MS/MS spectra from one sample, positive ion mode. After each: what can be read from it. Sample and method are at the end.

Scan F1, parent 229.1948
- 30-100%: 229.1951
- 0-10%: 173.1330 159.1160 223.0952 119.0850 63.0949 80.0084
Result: Composition C17H25+; not identified further. (p = 0.99). Retention 475 s.
Peak assignments: 119.0850: C9H11+ (C8H14 lost) | 159.1160: C12H15+ (C5H10 lost) | 173.1330: C13H17+ (C4H8 lost) | 229.1951: C17H25+ (precursor)

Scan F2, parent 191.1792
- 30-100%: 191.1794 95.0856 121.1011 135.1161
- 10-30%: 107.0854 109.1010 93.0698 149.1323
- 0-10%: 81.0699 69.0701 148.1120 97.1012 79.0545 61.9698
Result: Composition C14H23+; not identified further. (p = 1.00). Retention 449 s.
Peak assignments: 69.0701: C5H9+ (C9H14 lost) | 79.0545: C6H7+ (C8H16 lost) | 81.0699: C6H9+ (C8H14 lost) | 93.0698: C7H9+ (C7H14 lost) | 95.0856: C7H11+ (C7H12 lost) | 97.1012: C7H13+ (C7H10 lost) | 107.0854: C8H11+ (C6H12 lost) | 109.1010: C8H13+ (C6H10 lost) | 121.1011: C9H13+ (C5H10 lost) | 135.1161: C10H15+ (C4H8 lost) | 149.1323: C11H17+ (C3H6 lost) | 191.1794: C14H23+ (precursor)

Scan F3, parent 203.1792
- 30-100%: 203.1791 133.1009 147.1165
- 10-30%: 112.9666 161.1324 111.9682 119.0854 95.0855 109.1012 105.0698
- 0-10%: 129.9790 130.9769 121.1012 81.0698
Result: Composition C15H23+; not identified further. (p = 1.00). Retention 459 s.
Peak assignments: 81.0698: C6H9+ (C9H14 lost) | 95.0855: C7H11+ (C8H12 lost) | 105.0698: C8H9+ (C7H14 lost) | 109.1012: C8H13+ (C7H10 lost) | 119.0854: C9H11+ (C6H12 lost) | 121.1012: C9H13+ (C6H10 lost) | 133.1009: C10H13+ (C5H10 lost) | 147.1165: C11H15+ (C4H8 lost) | 161.1324: C12H17+ (C3H6 lost) | 203.1791: C15H23+ (precursor)

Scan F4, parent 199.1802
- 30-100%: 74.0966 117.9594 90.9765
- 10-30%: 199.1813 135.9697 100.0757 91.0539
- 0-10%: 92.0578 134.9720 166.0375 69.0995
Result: C11H23N2O+; most likely C11H22N2O as [M+H]+. No structure assigned. Class: Organic carbonic acids and derivatives. (p = 0.92). Retention 500 s.
Structure candidates for C11H22N2O [M+H]+, most likely first: 3-cyclohexyl-1,1-diethylurea, CCN(CC)C(=O)NC1CCCCC1 0.38 | other 0.62
Peak assignments: 74.0966: C4H12N+ (C7H11NO lost) | 91.0539: C7H7+ (C4H16N2O lost) | 100.0757: C5H10NO+ (C6H13N lost) | 199.1813: C11H23N2O+ (precursor)

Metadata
Organism: Rattus norvegicus
MS platform: Q Exactive
This injection: method: C18 reverse phase, positive mode, Q Exactive; material: cecum; extract: 50% MeOH; setting: site MI
Project: CMI - SEED - Cecum Metabolomics
MassIVE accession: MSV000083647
